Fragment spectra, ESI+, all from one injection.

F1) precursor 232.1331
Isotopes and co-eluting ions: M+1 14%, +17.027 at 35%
120.0807 2
174.1281 2
204.0775 3
204.1018 55 C12H14NO2+
217.1099 3
232.1331 100 C14H18NO2+ precursor
Result: Composition C14H18NO2+; not identified further. (p = 0.98). RT = 4.5 min Energy setting: 30.

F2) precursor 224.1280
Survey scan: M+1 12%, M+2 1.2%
58.0651 9 C3H8N+
60.0808 7 C3H10N+
79.0542 4 C6H7+
93.0698 12 C7H9+
119.0490 1
121.0647 13 C8H9O+
137.9641 4
138.9722 3
141.9351 3
155.9749 6
156.9825 6
159.9455 4
165.0545 45 C9H9O3+
177.9562 3
178.9906 5
179.9984 2
182.9619 6
200.9723 10
224.1279 100 C12H18NO3+ precursor
Result: Composition C12H18NO3+; not identified further. (p = 1.00). RT = 4.5 min Energy setting: 30.

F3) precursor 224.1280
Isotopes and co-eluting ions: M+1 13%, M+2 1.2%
58.0651 10 C3H8N+
60.0808 6 C3H10N+
79.0542 4 C6H7+
93.0698 12 C7H9+
119.0490 1
121.0646 15 C8H9O+
137.9641 4
138.9720 3
141.9348 2
155.9749 4
156.9826 7
159.9458 3
165.0545 45 C9H9O3+
177.9555 3
178.9902 4
179.9987 2
182.9617 6
200.9724 9
224.1278 100 C12H18NO3+ precursor
Result: Composition C12H18NO3+; not identified further. (p = 1.00). RT = 4.5 min Energy setting: 30.

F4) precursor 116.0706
42.0338 23 C2H4N+
58.0652 3
60.0444 11 C2H6NO+
62.8889 2
70.0651 83 C4H8N+
71.0492 2
74.0236 5 C2H4NO2+
74.9375 8
88.0756 6 C4H10NO+
98.0600 8 C5H8NO+
99.0441 4 C5H7O2+
108.9615 17
116.0705 100 C5H10NO2+ precursor
Result: C5H10NO2+; most likely C5H9NO2 as [M+H]+. No structure assigned. (p = 0.94). RT = 4.5 min Energy setting: 30.
Candidates for C5H9NO2 [M+H]+, with the chance of each: 2-iminopentanoic acid, CCCC(=N)C(=O)O 10%; 2-(prop-1-enylamino)acetic acid, CC=CNCC(=O)O 7%; 3-ethylaziridine-2-carboxylic acid, CCC1NC1C(=O)O 5%; 2-imino-3-methylbutanoic acid, CC(C)C(=N)C(=O)O 4%; Proline, O=C(O)C1CCCN1 4%; something else 70%

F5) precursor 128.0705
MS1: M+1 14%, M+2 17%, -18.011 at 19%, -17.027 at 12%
44.0495 1
46.9265 1
55.0544 2
57.0336 1
72.0445 2
82.0651 56 C5H8N+
84.0444 5 C4H6NO+
86.0599 4 C4H8NO+
86.0963 2
87.0553 2
100.0756 9 C5H10NO+
110.0599 9 C6H8NO+
112.9760 1
123.0919 1
128.0706 100 C6H10NO2+ precursor
Result: Composition C6H10NO2+; not identified further. (p = 1.00). RT = 4.6 min Energy setting: 30.

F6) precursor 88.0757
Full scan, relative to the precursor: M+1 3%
43.0179 1 C2H3O+
46.0651 9 C2H8N+
70.0651 3 C4H8N+
71.0489 1 C4H7O+
88.0756 100 C4H10NO+ precursor
Result: Composition C4H10NO+; not identified further. Possibly formed in the source. (p = 1.00). RT = 4.5 min Energy setting: 30.

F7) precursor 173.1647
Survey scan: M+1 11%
57.0699 40 C4H9+
74.0963 13 C4H12N+
100.0755 4 C5H10NO+
114.0543 1
117.1020 13 C5H13N2O+
125.9639 3
130.1590 67 C8H20N+
131.9299 6
149.9401 2
155.9743 2
156.1381 10 C9H18NO+
170.1694 1
173.1647 100 C9H21N2O+ precursor
Result: C9H21N2O+; most likely C9H20N2O as [M+H]+. No structure assigned. Likely class: Organic carbonic acids and derivatives. (p = 1.00). RT = 4.6 min Energy setting: 30.
Candidates for C9H20N2O [M+H]+, with the chance of each: 1,1-dibutylurea, CCCCN(CCCC)C(N)=O 26%; something else 74%

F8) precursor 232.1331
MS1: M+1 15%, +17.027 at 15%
204.1017 51 C12H14NO2+
217.1102 2
232.1329 100 C14H18NO2+ precursor
Result: Composition C14H18NO2+; not identified further. (p = 0.99). RT = 4.5 min Energy setting: 30.

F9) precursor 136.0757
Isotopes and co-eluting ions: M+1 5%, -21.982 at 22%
58.0288 18 C2H4NO+
91.0542 20 C7H7+
94.9805 1
118.0649 9 C8H8N+
119.0729 30 C8H9N+•
136.0756 100 C8H10NO+ precursor
Result: Composition C8H10NO+; not identified further. (p = 1.00). RT = 4.4 min Energy setting: 30.

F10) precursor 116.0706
42.0338 21 C2H4N+
58.0652 3
60.0443 8 C2H6NO+
70.0651 93 C4H8N+
74.0237 6 C2H4NO2+
74.9375 9
88.0755 6 C4H10NO+
98.0600 6 C5H8NO+
99.0437 4
108.9614 15
116.0705 100 C5H10NO2+ precursor
Result: C5H10NO2+; most likely C5H9NO2 as [M+H]+. No structure assigned. (p = 0.94). RT = 4.4 min Energy setting: 30.
Candidates for C5H9NO2 [M+H]+, with the chance of each: 2-iminopentanoic acid, CCCC(=N)C(=O)O 6%; 2-(propylideneamino)acetic acid, CCC=NCC(=O)O 6%; 3-ethylaziridine-2-carboxylic acid, CCC1NC1C(=O)O 3%; Proline, O=C(O)C1CCCN1 3%; something else 82%

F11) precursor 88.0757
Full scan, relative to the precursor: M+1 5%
43.0178 1 C2H3O+
46.0651 9 C2H8N+
70.0651 4 C4H8N+
71.0491 1 C4H7O+
88.0756 100 C4H10NO+ precursor
Result: Composition C4H10NO+; not identified further. Possibly formed in the source. (p = 1.00). RT = 4.4 min Energy setting: 30.

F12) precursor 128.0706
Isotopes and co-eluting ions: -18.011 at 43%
55.0542 2
82.0651 57 C5H8N+
83.0858 2
84.0443 4 C4H6NO+
86.0600 4 C4H8NO+
86.0968 1
87.0555 3
100.0754 8 C5H10NO+
110.0601 10 C6H8NO+
128.0706 100 C6H10NO2+ precursor
Result: Composition C6H10NO2+; not identified further. (p = 1.00). RT = 4.4 min Energy setting: 30.

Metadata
Organism or sample type: Lacticaseibacillus casei
Mass spectrometer: Thermo Orbitrap Exploris 120
Run details: treatment: hydrogen peroxide oxidative stress; genotype: evolved strain; dose: 1.5 mM; method: positive ion mode, reversed phase; medium: MRS; time: 2 hours; material: bacterial cells
Project: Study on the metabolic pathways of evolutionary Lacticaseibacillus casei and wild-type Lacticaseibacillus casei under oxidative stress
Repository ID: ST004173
